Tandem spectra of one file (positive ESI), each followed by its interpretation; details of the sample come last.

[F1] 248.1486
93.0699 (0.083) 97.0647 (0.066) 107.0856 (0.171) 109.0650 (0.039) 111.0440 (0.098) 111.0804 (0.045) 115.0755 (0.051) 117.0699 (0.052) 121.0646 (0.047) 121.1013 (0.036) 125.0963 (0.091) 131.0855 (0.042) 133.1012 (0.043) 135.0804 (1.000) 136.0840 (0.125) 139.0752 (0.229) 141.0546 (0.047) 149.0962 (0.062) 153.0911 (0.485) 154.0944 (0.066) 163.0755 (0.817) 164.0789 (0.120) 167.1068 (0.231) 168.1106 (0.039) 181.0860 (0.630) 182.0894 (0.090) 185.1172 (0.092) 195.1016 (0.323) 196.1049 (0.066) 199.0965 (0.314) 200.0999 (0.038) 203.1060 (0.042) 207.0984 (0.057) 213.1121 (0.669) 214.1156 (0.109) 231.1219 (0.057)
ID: Likely formula C11H18O5 ([M+NH4]+, ion C11H22NO5+). (p = 0.97). Retention 278 s.
Peaks: 93.0699 = C7H9+; 97.0647 = C6H9O+; 107.0856 = C8H11+; 111.0440 = C6H7O2+; 111.0804 = C7H11O+; 115.0755 = C6H11O2+; 117.0699 = C9H9+; 121.0646 = C8H9O+; 125.0963 = C8H13O+; 131.0855 = C10H11+; 133.1012 = C10H13+; 135.0804 = C9H11O+; 139.0752 = C8H11O2+; 149.0962 = C10H13O+; 153.0911 = C9H13O2+; 163.0755 = C10H11O2+; 167.1068 = C10H15O2+; 181.0860 = C10H13O3+; 185.1172 = C10H17O3+; 195.1016 = C11H15O3+; 199.0965 = C10H15O4+; 213.1121 = C11H17O4+; 231.1219 = C11H19O5+

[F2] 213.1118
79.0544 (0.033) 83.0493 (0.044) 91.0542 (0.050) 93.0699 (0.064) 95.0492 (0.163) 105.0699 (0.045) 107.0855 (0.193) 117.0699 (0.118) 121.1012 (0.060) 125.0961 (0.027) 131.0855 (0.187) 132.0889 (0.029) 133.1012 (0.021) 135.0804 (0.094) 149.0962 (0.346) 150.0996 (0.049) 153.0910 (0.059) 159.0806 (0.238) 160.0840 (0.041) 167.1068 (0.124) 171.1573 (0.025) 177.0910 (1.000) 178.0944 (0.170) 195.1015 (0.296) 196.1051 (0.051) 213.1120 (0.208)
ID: The ion is C11H17O4+. (p = 1.00) Co-elutes with F1, which gives this ion as a fragment: possibly formed in the source. Retention 279 s.
Peaks: 83.0493 = C5H7O+; 91.0542 = C7H7+; 93.0699 = C7H9+; 95.0492 = C6H7O+; 105.0699 = C8H9+; 107.0855 = C8H11+; 117.0699 = C9H9+; 121.1012 = C9H13+; 131.0855 = C10H11+; 135.0804 = C9H11O+; 149.0962 = C10H13O+; 153.0910 = C9H13O2+; 159.0806 = C11H11O+; 167.1068 = C10H15O2+; 177.0910 = C11H13O2+; 195.1015 = C11H15O3+; 213.1120 = C11H17O4+ (precursor)

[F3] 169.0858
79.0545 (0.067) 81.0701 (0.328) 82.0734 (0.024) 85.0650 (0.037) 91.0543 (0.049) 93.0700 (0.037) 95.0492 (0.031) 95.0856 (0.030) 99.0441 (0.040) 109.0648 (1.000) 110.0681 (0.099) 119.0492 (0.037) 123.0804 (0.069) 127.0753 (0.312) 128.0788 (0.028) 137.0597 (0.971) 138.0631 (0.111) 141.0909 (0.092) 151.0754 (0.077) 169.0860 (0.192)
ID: The ion is C9H13O3+. (p = 1.00). Retention 281 s.
Peaks: 79.0545 = C6H7+; 81.0701 = C6H9+; 91.0543 = C7H7+; 99.0441 = C5H7O2+; 109.0648 = C7H9O+; 123.0804 = C8H11O+; 127.0753 = C7H11O2+; 137.0597 = C8H9O2+; 141.0909 = C8H13O2+; 151.0754 = C9H11O2+; 169.0860 = C9H13O3+ (precursor)

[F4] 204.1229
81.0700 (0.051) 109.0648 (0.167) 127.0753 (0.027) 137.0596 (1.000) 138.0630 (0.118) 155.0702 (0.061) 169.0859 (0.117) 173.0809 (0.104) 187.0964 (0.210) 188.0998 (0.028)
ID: The ion is C9H18NO4+. (p = 1.00). Retention 281 s.
Peaks: 81.0700 = C6H9+; 109.0648 = C7H9O+; 137.0596 = C8H9O2+; 155.0702 = C8H11O3+; 169.0859 = C9H13O3+; 173.0809 = C8H13O4+; 187.0964 = C9H15O4+

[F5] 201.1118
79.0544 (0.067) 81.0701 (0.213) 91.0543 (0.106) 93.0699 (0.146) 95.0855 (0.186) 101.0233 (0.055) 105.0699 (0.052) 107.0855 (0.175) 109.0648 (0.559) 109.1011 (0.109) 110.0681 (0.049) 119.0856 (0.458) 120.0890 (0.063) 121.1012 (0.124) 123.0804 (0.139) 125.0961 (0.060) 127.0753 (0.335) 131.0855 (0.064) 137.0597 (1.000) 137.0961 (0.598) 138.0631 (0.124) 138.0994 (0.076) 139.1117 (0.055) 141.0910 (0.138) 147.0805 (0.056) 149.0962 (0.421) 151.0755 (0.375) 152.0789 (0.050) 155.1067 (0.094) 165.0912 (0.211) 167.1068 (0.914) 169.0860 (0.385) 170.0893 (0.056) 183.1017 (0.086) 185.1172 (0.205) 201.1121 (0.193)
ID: The ion is C10H17O4+. (p = 1.00). Retention 282 s.
Peaks: 79.0544 = C6H7+; 81.0701 = C6H9+; 91.0543 = C7H7+; 93.0699 = C7H9+; 95.0855 = C7H11+; 101.0233 = C4H5O3+; 105.0699 = C8H9+; 107.0855 = C8H11+; 109.0648 = C7H9O+; 109.1011 = C8H13+; 119.0856 = C9H11+; 121.1012 = C9H13+; 123.0804 = C8H11O+; 125.0961 = C8H13O+; 127.0753 = C7H11O2+; 137.0597 = C8H9O2+; 137.0961 = C9H13O+; 139.1117 = C9H15O+; 141.0910 = C8H13O2+; 147.0805 = C10H11O+; 151.0755 = C9H11O2+; 155.1067 = C9H15O2+; 165.0912 = C10H13O2+; 169.0860 = C9H13O3+; 183.1017 = C10H15O3+; 201.1121 = C10H17O4+ (precursor)

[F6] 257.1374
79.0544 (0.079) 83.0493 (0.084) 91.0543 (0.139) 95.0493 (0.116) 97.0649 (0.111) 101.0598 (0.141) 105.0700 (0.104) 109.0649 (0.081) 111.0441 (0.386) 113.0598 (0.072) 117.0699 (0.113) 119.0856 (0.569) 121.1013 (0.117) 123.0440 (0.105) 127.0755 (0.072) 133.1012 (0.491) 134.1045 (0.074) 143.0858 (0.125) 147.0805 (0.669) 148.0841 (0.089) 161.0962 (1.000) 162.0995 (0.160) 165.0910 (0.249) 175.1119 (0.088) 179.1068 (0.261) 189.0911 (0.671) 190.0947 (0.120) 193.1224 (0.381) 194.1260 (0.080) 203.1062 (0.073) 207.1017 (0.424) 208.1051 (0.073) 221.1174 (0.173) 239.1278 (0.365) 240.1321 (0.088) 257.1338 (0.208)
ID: The ion is C13H21O5+. (p = 1.00). Retention 282 s.
Peaks: 79.0544 = C6H7+; 83.0493 = C5H7O+; 91.0543 = C7H7+; 95.0493 = C6H7O+; 97.0649 = C6H9O+; 101.0598 = C5H9O2+; 105.0700 = C8H9+; 109.0649 = C7H9O+; 111.0441 = C6H7O2+; 113.0598 = C6H9O2+; 117.0699 = C9H9+; 119.0856 = C9H11+; 121.1013 = C9H13+; 123.0440 = C7H7O2+; 127.0755 = C7H11O2+; 133.1012 = C10H13+; 143.0858 = C11H11+; 147.0805 = C10H11O+; 161.0962 = C11H13O+; 165.0910 = C10H13O2+; 175.1119 = C12H15O+; 179.1068 = C11H15O2+; 189.0911 = C12H13O2+; 193.1224 = C12H17O2+; 203.1062 = C13H15O2+; 207.1017 = C12H15O3+; 221.1174 = C13H17O3+; 239.1278 = C13H19O4+

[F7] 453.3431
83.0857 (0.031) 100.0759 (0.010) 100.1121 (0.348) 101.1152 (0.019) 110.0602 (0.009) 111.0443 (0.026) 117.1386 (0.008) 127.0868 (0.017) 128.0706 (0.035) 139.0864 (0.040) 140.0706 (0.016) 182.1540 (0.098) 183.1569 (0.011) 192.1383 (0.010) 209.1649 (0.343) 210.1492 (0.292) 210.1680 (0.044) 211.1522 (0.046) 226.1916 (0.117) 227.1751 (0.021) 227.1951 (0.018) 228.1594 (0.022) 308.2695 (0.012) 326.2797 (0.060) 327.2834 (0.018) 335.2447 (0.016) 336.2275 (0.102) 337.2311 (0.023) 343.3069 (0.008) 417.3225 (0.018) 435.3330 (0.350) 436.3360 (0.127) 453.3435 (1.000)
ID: The ion is C24H45N4O4+. Class: Lactams. (p = 1.00). Retention 283 s.
Peaks: 83.0857 = C6H11+; 100.1121 = C6H14N+; 111.0443 = C6H7O2+; 127.0868 = C6H11N2O+; 128.0706 = C6H10NO2+; 139.0864 = C7H11N2O+; 140.0706 = C7H10NO2+; 182.1540 = C11H20NO+; 209.1649 = C12H21N2O+; 210.1492 = C12H20NO2+; 226.1916 = C12H24N3O+; 227.1751 = C12H23N2O2+; 228.1594 = C12H22NO3+; 326.2797 = C18H36N3O2+; 335.2447 = C18H31N4O2+; 336.2275 = C18H30N3O3+; 417.3225 = C24H41N4O2+; 435.3330 = C24H43N4O3+; 453.3435 = C24H45N4O4+ (precursor)

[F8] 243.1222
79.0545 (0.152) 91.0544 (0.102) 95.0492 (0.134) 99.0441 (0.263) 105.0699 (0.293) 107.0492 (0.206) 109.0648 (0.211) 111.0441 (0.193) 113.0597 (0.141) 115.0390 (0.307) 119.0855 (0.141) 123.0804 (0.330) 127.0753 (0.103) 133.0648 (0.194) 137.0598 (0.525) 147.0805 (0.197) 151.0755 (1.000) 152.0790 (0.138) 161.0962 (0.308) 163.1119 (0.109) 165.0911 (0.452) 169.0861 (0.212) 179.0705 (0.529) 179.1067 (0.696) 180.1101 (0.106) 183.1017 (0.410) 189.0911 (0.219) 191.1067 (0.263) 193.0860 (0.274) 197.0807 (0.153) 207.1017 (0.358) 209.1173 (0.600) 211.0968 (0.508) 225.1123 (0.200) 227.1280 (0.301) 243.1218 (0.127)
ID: Best formula C12H18O5 as [M+H]+; not identified further. Retention 285 s.
Peaks: 79.0545 = C6H7+; 91.0544 = C7H7+; 95.0492 = C6H7O+; 99.0441 = C5H7O2+; 105.0699 = C8H9+; 107.0492 = C7H7O+; 109.0648 = C7H9O+; 111.0441 = C6H7O2+; 113.0597 = C6H9O2+; 115.0390 = C5H7O3+; 119.0855 = C9H11+; 123.0804 = C8H11O+; 127.0753 = C7H11O2+; 133.0648 = C9H9O+; 137.0598 = C8H9O2+; 147.0805 = C10H11O+; 151.0755 = C9H11O2+; 161.0962 = C11H13O+; 163.1119 = C11H15O+; 165.0911 = C10H13O2+; 169.0861 = C9H13O3+; 179.0705 = C10H11O3+; 179.1067 = C11H15O2+; 183.1017 = C10H15O3+; 189.0911 = C12H13O2+; 193.0860 = C11H13O3+; 197.0807 = C10H13O4+; 207.1017 = C12H15O3+; 211.0968 = C11H15O4+; 225.1123 = C12H17O4+; 243.1218 = C12H19O5+ (precursor)

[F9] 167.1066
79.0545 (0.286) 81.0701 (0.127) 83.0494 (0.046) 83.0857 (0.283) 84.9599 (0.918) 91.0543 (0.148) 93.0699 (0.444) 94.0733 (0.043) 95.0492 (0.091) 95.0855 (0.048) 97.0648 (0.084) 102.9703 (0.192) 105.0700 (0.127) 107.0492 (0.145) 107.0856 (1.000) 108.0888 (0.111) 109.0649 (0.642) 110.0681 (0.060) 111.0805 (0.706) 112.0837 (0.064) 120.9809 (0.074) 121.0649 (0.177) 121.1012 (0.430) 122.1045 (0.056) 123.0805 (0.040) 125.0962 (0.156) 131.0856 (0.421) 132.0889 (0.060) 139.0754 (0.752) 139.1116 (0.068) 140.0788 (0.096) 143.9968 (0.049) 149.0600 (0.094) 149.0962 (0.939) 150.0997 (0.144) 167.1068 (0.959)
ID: The ion is C10H15O2+. (p = 1.00) Possibly an in-source product of F5. Retention 285 s.
Peaks: 79.0545 = C6H7+; 81.0701 = C6H9+; 83.0494 = C5H7O+; 83.0857 = C6H11+; 91.0543 = C7H7+; 93.0699 = C7H9+; 95.0492 = C6H7O+; 95.0855 = C7H11+; 97.0648 = C6H9O+; 105.0700 = C8H9+; 107.0492 = C7H7O+; 107.0856 = C8H11+; 109.0649 = C7H9O+; 111.0805 = C7H11O+; 121.0649 = C8H9O+; 121.1012 = C9H13+; 123.0805 = C8H11O+; 125.0962 = C8H13O+; 131.0856 = C10H11+; 139.0754 = C8H11O2+; 139.1116 = C9H15O+; 149.0962 = C10H13O+; 167.1068 = C10H15O2+ (precursor)

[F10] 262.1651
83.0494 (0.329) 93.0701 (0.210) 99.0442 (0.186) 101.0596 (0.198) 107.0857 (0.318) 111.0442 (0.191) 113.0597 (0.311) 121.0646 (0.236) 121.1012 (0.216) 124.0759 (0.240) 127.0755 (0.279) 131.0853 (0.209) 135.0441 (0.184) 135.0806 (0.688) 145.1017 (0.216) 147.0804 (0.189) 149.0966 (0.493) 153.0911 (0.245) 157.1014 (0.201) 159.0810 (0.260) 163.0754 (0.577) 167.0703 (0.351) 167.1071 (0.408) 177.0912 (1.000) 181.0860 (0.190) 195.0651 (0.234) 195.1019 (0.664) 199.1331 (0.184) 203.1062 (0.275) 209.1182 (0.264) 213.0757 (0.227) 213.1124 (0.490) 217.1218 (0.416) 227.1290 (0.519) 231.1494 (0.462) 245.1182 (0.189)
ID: The ion is C12H24NO5+. (p = 0.98). Retention 286 s.
Peaks: 83.0494 = C5H7O+; 93.0701 = C7H9+; 99.0442 = C5H7O2+; 101.0596 = C5H9O2+; 107.0857 = C8H11+; 111.0442 = C6H7O2+; 113.0597 = C6H9O2+; 121.0646 = C8H9O+; 121.1012 = C9H13+; 127.0755 = C7H11O2+; 131.0853 = C10H11+; 135.0441 = C8H7O2+; 135.0806 = C9H11O+; 145.1017 = C11H13+; 147.0804 = C10H11O+; 149.0966 = C10H13O+; 153.0911 = C9H13O2+; 159.0810 = C11H11O+; 163.0754 = C10H11O2+; 167.0703 = C9H11O3+; 167.1071 = C10H15O2+; 177.0912 = C11H13O2+; 181.0860 = C10H13O3+; 195.1019 = C11H15O3+; 199.1331 = C11H19O3+; 209.1182 = C12H17O3+; 213.1124 = C11H17O4+; 227.1290 = C12H19O4+

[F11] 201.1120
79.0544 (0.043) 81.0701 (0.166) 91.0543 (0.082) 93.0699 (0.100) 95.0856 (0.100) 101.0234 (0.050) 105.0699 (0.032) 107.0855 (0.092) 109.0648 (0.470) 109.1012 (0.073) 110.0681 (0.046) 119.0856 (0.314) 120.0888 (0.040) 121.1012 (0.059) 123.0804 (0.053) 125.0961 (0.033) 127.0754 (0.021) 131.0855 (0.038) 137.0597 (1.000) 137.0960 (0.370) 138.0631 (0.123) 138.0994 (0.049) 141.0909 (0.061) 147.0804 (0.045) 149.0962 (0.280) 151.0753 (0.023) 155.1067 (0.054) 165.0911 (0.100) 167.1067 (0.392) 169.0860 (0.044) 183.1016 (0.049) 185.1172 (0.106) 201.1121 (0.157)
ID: The ion is C10H17O4+. (p = 1.00). Retention 288 s.
Peaks: 79.0544 = C6H7+; 81.0701 = C6H9+; 91.0543 = C7H7+; 93.0699 = C7H9+; 95.0856 = C7H11+; 101.0234 = C4H5O3+; 107.0855 = C8H11+; 109.0648 = C7H9O+; 109.1012 = C8H13+; 119.0856 = C9H11+; 121.1012 = C9H13+; 123.0804 = C8H11O+; 137.0597 = C8H9O2+; 137.0960 = C9H13O+; 141.0909 = C8H13O2+; 147.0804 = C10H11O+; 155.1067 = C9H15O2+; 165.0911 = C10H13O2+; 169.0860 = C9H13O3+; 183.1016 = C10H15O3+; 201.1121 = C10H17O4+ (precursor)

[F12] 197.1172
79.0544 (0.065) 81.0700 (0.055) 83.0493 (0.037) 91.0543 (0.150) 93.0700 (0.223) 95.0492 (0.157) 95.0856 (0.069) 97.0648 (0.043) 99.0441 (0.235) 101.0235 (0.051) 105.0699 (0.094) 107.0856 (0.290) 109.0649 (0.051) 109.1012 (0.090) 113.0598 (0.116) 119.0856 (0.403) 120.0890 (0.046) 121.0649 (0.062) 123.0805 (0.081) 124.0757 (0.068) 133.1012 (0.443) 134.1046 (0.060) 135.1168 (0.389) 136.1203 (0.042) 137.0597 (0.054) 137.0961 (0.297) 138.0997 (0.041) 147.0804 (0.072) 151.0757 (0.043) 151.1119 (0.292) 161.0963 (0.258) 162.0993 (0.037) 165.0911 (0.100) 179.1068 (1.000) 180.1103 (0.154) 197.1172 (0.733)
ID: Level 3: C11H16O3 | [M+H]+ | Loliolide or isomer | CC1(C)CC(O)CC2(C)OC(=O)C=C12. Retention 293 s.
Peaks: 79.0544 = C6H7+; 81.0700 = C6H9+; 83.0493 = C5H7O+; 91.0543 = C7H7+; 93.0700 = C7H9+; 95.0492 = C6H7O+; 95.0856 = C7H11+; 99.0441 = C5H7O2+; 105.0699 = C8H9+; 107.0856 = C8H11+; 109.0649 = C7H9O+; 109.1012 = C8H13+; 113.0598 = C6H9O2+; 119.0856 = C9H11+; 121.0649 = C8H9O+; 123.0805 = C8H11O+; 133.1012 = C10H13+; 135.1168 = C10H15+; 137.0597 = C8H9O2+; 137.0961 = C9H13O+; 151.0757 = C9H11O2+; 151.1119 = C10H15O+; 161.0963 = C11H13O+; 179.1068 = C11H15O2+; 197.1172 = C11H17O3+ (precursor)

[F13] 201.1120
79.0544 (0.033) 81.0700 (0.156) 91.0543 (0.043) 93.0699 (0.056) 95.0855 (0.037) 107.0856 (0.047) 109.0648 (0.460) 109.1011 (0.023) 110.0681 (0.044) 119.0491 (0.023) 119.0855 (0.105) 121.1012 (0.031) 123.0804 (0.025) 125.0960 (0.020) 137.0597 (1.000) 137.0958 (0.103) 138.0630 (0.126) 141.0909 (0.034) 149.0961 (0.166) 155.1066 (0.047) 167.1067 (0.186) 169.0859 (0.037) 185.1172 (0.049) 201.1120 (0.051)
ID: The ion is C10H17O4+. (p = 1.00). Retention 294 s.
Peaks: 81.0700 = C6H9+; 91.0543 = C7H7+; 93.0699 = C7H9+; 107.0856 = C8H11+; 109.0648 = C7H9O+; 119.0855 = C9H11+; 137.0597 = C8H9O2+; 137.0958 = C9H13O+; 155.1066 = C9H15O2+; 201.1120 = C10H17O4+ (precursor)

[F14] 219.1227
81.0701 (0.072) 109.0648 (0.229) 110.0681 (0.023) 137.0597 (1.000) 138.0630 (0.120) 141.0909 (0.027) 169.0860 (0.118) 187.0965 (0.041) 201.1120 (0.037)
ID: Likely formula C10H18O5 ([M+H]+, ion C10H19O5+). (p = 0.98). Retention 294 s.
Peaks: 81.0701 = C6H9+; 109.0648 = C7H9O+; 137.0597 = C8H9O2+; 169.0860 = C9H13O3+; 187.0965 = C9H15O4+

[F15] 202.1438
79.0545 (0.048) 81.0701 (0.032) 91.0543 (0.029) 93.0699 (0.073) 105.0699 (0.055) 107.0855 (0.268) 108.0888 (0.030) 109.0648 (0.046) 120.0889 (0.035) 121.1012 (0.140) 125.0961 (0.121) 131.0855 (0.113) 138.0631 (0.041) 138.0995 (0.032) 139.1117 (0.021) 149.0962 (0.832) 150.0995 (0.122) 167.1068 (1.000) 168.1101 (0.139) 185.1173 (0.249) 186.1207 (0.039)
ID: Likely formula C10H16O3 ([M+NH4]+, ion C10H20NO3+). Class: Lactones. (p = 0.97). Retention 297 s.
Peaks: 79.0545 = C6H7+; 93.0699 = C7H9+; 105.0699 = C8H9+; 107.0855 = C8H11+; 109.0648 = C7H9O+; 121.1012 = C9H13+; 125.0961 = C8H13O+; 131.0855 = C10H11+; 149.0962 = C10H13O+; 167.1068 = C10H15O2+; 185.1173 = C10H17O3+
Ranked candidates for C10H16O3 [M+NH4]+: CC(=O)CCCCC1CCC(=O)O1 (in silico): 17%; CC(=O)CCC1CC(=O)OC1(C)C: 3%; 6,6-dimethyl-5-(2-oxopropyl)oxan-2-one, CC(=O)CC1CCC(=O)OC1(C)C: 3%; something else: 77%

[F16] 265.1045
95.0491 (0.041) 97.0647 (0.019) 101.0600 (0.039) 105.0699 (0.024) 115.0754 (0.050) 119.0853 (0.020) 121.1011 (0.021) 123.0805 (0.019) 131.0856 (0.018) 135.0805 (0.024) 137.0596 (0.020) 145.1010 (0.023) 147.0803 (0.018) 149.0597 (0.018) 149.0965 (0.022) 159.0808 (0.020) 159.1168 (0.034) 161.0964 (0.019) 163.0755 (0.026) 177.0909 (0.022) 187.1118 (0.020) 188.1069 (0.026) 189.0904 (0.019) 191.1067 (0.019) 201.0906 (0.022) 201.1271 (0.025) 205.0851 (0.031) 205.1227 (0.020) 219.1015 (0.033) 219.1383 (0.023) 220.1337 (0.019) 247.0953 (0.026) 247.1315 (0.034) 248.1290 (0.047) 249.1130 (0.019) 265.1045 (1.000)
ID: Likely formula C12H18O5 ([M+Na]+, ion C12H18NaO5+). (p = 0.93). Retention 297 s.
Peaks: 95.0491 = C6H7O+; 97.0647 = C6H9O+; 101.0600 = C5H9O2+; 105.0699 = C8H9+; 115.0754 = C6H11O2+; 119.0853 = C9H11+; 121.1011 = C9H13+; 123.0805 = C8H11O+; 131.0856 = C10H11+; 135.0805 = C9H11O+; 137.0596 = C8H9O2+; 145.1010 = C11H13+; 147.0803 = C10H11O+; 149.0597 = C9H9O2+; 149.0965 = C10H13O+; 159.0808 = C11H11O+; 161.0964 = C11H13O+; 163.0755 = C10H11O2+; 177.0909 = C11H13O2+; 189.0904 = C12H13O2+; 191.1067 = C12H15O2+; 205.0851 = C12H13O3+; 247.0953 = C12H16NaO4+; 265.1045 = C12H18NaO5+ (precursor)

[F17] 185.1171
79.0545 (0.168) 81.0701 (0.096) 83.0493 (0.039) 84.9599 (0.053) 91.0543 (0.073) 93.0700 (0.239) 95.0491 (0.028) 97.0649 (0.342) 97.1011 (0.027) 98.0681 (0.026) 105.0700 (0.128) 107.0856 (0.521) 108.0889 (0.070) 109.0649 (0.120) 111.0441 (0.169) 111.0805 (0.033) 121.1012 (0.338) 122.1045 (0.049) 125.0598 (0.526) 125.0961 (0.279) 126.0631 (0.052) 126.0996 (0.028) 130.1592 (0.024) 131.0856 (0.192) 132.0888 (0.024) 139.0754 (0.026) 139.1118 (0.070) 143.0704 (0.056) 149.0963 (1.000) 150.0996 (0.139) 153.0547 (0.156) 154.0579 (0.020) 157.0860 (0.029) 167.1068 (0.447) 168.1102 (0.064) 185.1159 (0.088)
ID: The ion is C10H17O3+. (p = 1.00) Possibly an in-source product of F15. Retention 297 s.
Peaks: 79.0545 = C6H7+; 81.0701 = C6H9+; 91.0543 = C7H7+; 93.0700 = C7H9+; 97.0649 = C6H9O+; 105.0700 = C8H9+; 107.0856 = C8H11+; 109.0649 = C7H9O+; 111.0441 = C6H7O2+; 121.1012 = C9H13+; 125.0598 = C7H9O2+; 125.0961 = C8H13O+; 131.0856 = C10H11+; 139.1118 = C9H15O+; 143.0704 = C7H11O3+; 149.0963 = C10H13O+; 167.1068 = C10H15O2+; 185.1159 = C10H17O3+ (precursor)

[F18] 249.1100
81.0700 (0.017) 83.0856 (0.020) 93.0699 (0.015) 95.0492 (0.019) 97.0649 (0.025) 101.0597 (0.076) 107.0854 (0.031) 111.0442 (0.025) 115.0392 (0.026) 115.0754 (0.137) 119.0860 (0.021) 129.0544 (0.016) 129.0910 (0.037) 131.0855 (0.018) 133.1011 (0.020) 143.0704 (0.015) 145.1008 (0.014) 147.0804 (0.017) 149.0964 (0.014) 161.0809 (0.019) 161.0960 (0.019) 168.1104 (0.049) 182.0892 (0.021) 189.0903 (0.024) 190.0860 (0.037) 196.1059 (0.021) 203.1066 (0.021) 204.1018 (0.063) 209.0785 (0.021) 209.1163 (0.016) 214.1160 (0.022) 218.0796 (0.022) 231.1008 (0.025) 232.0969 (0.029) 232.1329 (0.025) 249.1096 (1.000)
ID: Likely formula C12H18O4 ([M+Na]+, ion C12H18NaO4+). (p = 0.96). Retention 297 s.
Peaks: 81.0700 = C6H9+; 83.0856 = C6H11+; 93.0699 = C7H9+; 95.0492 = C6H7O+; 97.0649 = C6H9O+; 101.0597 = C5H9O2+; 107.0854 = C8H11+; 111.0442 = C6H7O2+; 115.0392 = C5H7O3+; 115.0754 = C6H11O2+; 119.0860 = C9H11+; 129.0544 = C6H9O3+; 129.0910 = C7H13O2+; 131.0855 = C10H11+; 133.1011 = C10H13+; 143.0704 = C7H11O3+; 145.1008 = C11H13+; 147.0804 = C10H11O+; 149.0964 = C10H13O+; 161.0809 = C7H13O4+; 161.0960 = C11H13O+; 189.0903 = C12H13O2+; 209.0785 = C9H14NaO4+; 209.1163 = C12H17O3+; 249.1096 = C12H18NaO4+ (precursor)

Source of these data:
Source given for the study: environmental samples
MS platform: Q Exactive
Preparation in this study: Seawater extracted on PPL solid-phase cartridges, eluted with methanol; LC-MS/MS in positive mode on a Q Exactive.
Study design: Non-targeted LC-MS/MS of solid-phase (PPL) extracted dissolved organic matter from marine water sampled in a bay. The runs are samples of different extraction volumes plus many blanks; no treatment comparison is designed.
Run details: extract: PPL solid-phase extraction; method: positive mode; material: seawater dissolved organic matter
Title: Marine DOM Hawaii K-Bay Survey
